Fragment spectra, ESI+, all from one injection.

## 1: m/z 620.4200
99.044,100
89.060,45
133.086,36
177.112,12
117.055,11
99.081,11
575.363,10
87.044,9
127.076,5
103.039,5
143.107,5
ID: Ion C28H62NO13+, likely [M+NH4]+ of C28H58O13; structure open. Class: Organooxygen compounds. (p = 0.91). It comes off at 5.4 min.
Peaks: 87.044: C4H7O2+; 89.060: C4H9O2+; 99.044: C5H7O2+; 99.081: C6H11O+; 103.039: C4H7O3+; 117.055: C5H9O3+; 127.076: C7H11O2+; 133.086: C6H13O3+; 143.107: C8H15O2+; 177.112: C8H17O4+; 575.363: C26H55O13+
Possible structures for C28H58O13 [M+NH4]+ (probability): CCCCOCCOCCOCCOCCOCCOCCOCCOCCOCCOCCOCCOCCO (0.10); OCCOCCOCCOCCOCCOCCCCOCCCCOCCOCCOCCOCCOCCO (0.04); none of these (0.86)

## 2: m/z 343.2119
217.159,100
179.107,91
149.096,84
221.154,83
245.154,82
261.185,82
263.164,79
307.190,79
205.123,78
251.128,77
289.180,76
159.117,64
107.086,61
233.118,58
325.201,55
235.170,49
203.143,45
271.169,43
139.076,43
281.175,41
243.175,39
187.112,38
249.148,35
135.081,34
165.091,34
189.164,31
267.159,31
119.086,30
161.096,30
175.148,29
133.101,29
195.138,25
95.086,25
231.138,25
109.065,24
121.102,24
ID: Ion C18H31O6+, likely [M+H]+ of C18H30O6; structure open. (p = 0.91). It comes off at 5.5 min.
Peaks: 95.086: C7H11+; 107.086: C8H11+; 109.065: C7H9O+; 119.086: C9H11+; 121.102: C9H13+; 133.101: C10H13+; 135.081: C9H11O+; 139.076: C8H11O2+; 149.096: C10H13O+; 159.117: C12H15+; 161.096: C11H13O+; 165.091: C10H13O2+; 175.148: C13H19+; 179.107: C11H15O2+; 187.112: C13H15O+; 189.164: C14H21+; 195.138: C12H19O2+; 217.159: C15H21O+; 221.154: C14H21O2+; 231.138: C15H19O2+; 235.170: C15H23O2+; 243.175: C17H23O+; 245.154: C16H21O2+; 249.148: C15H21O3+; 261.185: C17H25O2+; 263.164: C16H23O3+; 267.159: C15H23O4+; 271.169: C18H23O2+; 281.175: C16H25O4+; 289.180: C18H25O3+; 307.190: C18H27O4+; 325.201: C18H29O5+

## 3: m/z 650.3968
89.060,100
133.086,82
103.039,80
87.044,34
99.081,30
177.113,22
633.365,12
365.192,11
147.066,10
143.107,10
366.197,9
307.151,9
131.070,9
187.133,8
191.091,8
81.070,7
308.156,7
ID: Ion C28H60NO15+, likely [M+NH4]+ of C28H56O15; structure open. (p = 0.96). It comes off at 5.6 min.
Peaks: 81.070: C6H9+; 87.044: C4H7O2+; 89.060: C4H9O2+; 99.081: C6H11O+; 103.039: C4H7O3+; 131.070: C6H11O3+; 133.086: C6H13O3+; 143.107: C8H15O2+; 147.066: C6H11O4+; 177.113: C8H17O4+; 187.133: C10H19O3+; 191.091: C8H15O5+

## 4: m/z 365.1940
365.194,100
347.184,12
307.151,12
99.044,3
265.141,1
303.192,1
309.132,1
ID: Ion C18H30NaO6+, likely [M+Na]+ of C18H30O6; structure open. (p = 0.96). It comes off at 5.6 min.
Peaks: 99.044: C5H7O2+; 265.141: C13H22NaO4+; 303.192: C17H28NaO3+; 307.151: C15H24NaO5+; 309.132: C14H22NaO6+; 347.184: C18H28NaO5+; 365.194: precursor
Possible structures for C18H30O6 [M+Na]+ (probability): 2,3-Dinor-TXB2 (LMFA03030003), CCCCCC(O)C=CC1OC(O)CC(O)C1CC=CCC(=O)O (0.06); 2,3-Dinor-6-keto-prostaglandin F1 a, CCCCCC(O)C=CC1C(O)CC(O)C1CC(=O)CCC(=O)O (0.05); none of these (0.89)

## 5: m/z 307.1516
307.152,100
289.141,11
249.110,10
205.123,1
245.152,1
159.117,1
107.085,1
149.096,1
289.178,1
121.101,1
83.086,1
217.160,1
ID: Ion C15H24NaO5+, likely [M+Na]+ of C15H24O5; structure open. (p = 0.98). It comes off at 5.6 min.
Peaks: 83.086: C6H11+; 107.085: C8H11+; 121.101: C9H13+; 149.096: C10H13O+; 159.117: C12H15+; 205.123: C13H17O2+; 249.110: C12H18NaO4+; 289.141: C15H22NaO4+; 307.152: precursor
Possible structures for C15H24O5 [M+Na]+ (probability): CC(=O)CC(O)C1C(C)CCC(C(C)C(=O)O)C1C=O (in silico) (0.06); Dihydroartemisinin, CC1CCC2C(C)C(O)OC3OC4(C)CCC1C32OO4 (0.05); CCC12OC3(O)C(C)C(OC(C(C)C=O)(O1)C3C)C2C (0.05); none of these (0.84)

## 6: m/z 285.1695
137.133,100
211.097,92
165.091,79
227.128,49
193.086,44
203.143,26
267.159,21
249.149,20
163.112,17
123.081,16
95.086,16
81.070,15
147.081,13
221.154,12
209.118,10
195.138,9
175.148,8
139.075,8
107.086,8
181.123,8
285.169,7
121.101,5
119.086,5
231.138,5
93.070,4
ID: The ion is C15H25O5+. (p = 1.00). It comes off at 6.1 min.
Peaks: 81.070: C6H9+; 93.070: C7H9+; 95.086: C7H11+; 107.086: C8H11+; 119.086: C9H11+; 121.101: C9H13+; 123.081: C8H11O+; 137.133: C10H17+; 139.075: C8H11O2+; 147.081: C10H11O+; 163.112: C11H15O+; 165.091: C10H13O2+; 175.148: C13H19+; 181.123: C11H17O2+; 195.138: C12H19O2+; 203.143: C14H19O+; 209.118: C12H17O3+; 211.097: C11H15O4+; 221.154: C14H21O2+; 227.128: C12H19O4+; 231.138: C15H19O2+; 249.149: C15H21O3+; 267.159: C15H23O4+; 285.169: precursor

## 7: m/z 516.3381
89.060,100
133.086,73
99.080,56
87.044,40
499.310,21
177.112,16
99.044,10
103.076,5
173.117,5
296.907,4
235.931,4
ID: Best ion formula, uncertain: C23H50NO11+. (p = 0.67). It comes off at 6.2 min.
Peaks: 87.044: C4H7O2+; 89.060: C4H9O2+; 99.044: C5H7O2+; 99.080: C6H11O+; 103.076: C5H11O2+; 133.086: C6H13O3+; 173.117: C9H17O3+; 177.112: C8H17O4+; 499.310: C23H47O11+
Possible structures for C23H46O11 [M+NH4]+ (probability): C=CCOCCOCCOCCOCCOCCOCCOCCOCCOCCOCCO (0.15); C=C(C)OCCOCCOCCOCCOCCOCCOCCOCCOCCOCCO (in silico) (0.07); none of these (0.78)

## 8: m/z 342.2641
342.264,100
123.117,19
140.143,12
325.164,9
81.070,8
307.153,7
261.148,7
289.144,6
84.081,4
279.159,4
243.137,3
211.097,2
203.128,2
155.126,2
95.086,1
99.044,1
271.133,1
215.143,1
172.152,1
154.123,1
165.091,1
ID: The ion is C19H36NO4+. Class: Fatty Acyls. (p = 1.00). It comes off at 6.3 min.
Peaks: 81.070: C6H9+; 84.081: C5H10N+; 95.086: C7H11+; 99.044: C5H7O2+; 123.117: C9H15+; 140.143: C9H18N+; 154.123: C9H16NO+; 165.091: C10H13O2+; 203.128: C10H19O4+; 342.264: precursor

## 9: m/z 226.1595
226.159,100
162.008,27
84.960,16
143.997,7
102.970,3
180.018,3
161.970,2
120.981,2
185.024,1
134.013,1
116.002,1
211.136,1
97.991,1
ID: No annotation. It comes off at 6.8 min.

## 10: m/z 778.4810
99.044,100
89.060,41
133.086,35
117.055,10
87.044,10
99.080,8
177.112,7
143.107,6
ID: Ion C35H72NO17+, likely [M+NH4]+ of C35H68O17; structure open. (p = 0.99). It comes off at 7.1 min.
Peaks: 87.044: C4H7O2+; 89.060: C4H9O2+; 99.044: C5H7O2+; 99.080: C6H11O+; 117.055: C5H9O3+; 133.086: C6H13O3+; 143.107: C8H15O2+; 177.112: C8H17O4+
Possible structures for C35H68O17 [M+NH4]+ (probability): C#CCOCCOCCOCCOCCOCCOCCOCCOCCOCCOCCOCCOCCOCCOCCOCCOCCO (0.16); none of these (0.84)

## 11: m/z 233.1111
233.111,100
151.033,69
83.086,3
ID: Ion C13H17N2S+, likely [M+H]+ of C13H16N2S; structure open. (p = 0.92). It comes off at 7.1 min.
Peaks: 83.086: C6H11+; 151.033: C7H7N2S+; 233.111: precursor

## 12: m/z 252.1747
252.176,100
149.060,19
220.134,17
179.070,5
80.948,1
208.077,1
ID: Unknown. It comes off at 7.2 min.

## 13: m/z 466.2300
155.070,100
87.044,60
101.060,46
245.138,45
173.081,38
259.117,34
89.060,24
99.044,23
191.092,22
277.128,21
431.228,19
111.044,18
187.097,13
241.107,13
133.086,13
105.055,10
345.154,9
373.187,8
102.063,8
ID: Ion C20H36NO11+, likely [M+NH4]+ of C20H32O11; structure open. Class: Carboxylic acids and derivatives. (p = 0.96). It comes off at 7.2 min.
Peaks: 87.044: C4H7O2+; 89.060: C4H9O2+; 99.044: C5H7O2+; 101.060: C5H9O2+; 105.055: C4H9O3+; 111.044: C6H7O2+; 133.086: C6H13O3+; 155.070: C8H11O3+; 173.081: C8H13O4+; 187.097: C9H15O4+; 191.092: C8H15O5+; 241.107: C12H17O5+; 245.138: C12H21O5+; 259.117: C12H19O6+; 277.128: C12H21O7+; 345.154: C16H25O8+

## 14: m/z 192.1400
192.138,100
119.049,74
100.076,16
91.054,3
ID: No annotation. It comes off at 7.4 min.

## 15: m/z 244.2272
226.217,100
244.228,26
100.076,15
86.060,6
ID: Ion C14H30NO2+, likely [M+H]+ of C14H29NO2; structure open. (p = 0.95). It comes off at 7.5 min.
Peaks: 86.060: C4H8NO+; 100.076: C5H10NO+; 226.217: C14H28NO+; 244.228: precursor

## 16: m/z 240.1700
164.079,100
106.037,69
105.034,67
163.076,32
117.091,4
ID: Not annotated. It comes off at 7.6 min.

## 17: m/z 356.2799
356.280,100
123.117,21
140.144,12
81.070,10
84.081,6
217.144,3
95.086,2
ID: The ion is C20H38NO4+. Class: Fatty Acyls. (p = 1.00). It comes off at 7.6 min.
Peaks: 81.070: C6H9+; 84.081: C5H10N+; 95.086: C7H11+; 123.117: C9H15+; 140.144: C9H18N+; 217.144: C11H21O4+; 356.280: precursor

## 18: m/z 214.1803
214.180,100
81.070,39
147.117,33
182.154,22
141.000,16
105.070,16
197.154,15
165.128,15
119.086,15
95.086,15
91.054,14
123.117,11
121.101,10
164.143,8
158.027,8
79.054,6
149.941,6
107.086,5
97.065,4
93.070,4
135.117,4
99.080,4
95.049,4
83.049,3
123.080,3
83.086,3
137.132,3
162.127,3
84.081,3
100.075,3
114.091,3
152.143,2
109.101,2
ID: Ion C12H24NO2+, likely [M+H]+ of C12H23NO2; structure open. (p = 0.96). It comes off at 7.6 min.
Peaks: 79.054: C6H7+; 81.070: C6H9+; 83.049: C5H7O+; 83.086: C6H11+; 84.081: C5H10N+; 91.054: C7H7+; 93.070: C7H9+; 95.049: C6H7O+; 95.086: C7H11+; 97.065: C6H9O+; 99.080: C6H11O+; 100.075: C5H10NO+; 105.070: C8H9+; 107.086: C8H11+; 109.101: C8H13+; 114.091: C6H12NO+; 119.086: C9H11+; 121.101: C9H13+; 123.117: C9H15+; 135.117: C10H15+; 137.132: C10H17+; 147.117: C11H15+; 152.143: C10H18N+; 162.127: C11H16N+; 164.143: C11H18N+; 165.128: C11H17O+; 182.154: C11H20NO+; 197.154: C12H21O2+; 214.180: precursor

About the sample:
Source given for the study: environmental samples
Acquired on: Q Exactive
Preparation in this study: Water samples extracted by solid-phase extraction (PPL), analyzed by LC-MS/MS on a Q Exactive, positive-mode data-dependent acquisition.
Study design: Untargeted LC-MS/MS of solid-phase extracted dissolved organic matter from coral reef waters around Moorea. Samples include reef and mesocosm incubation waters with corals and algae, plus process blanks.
Extract: solid-phase extraction (PPL)
Material: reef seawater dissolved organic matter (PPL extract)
Setting: coral reef, Moorea
Title: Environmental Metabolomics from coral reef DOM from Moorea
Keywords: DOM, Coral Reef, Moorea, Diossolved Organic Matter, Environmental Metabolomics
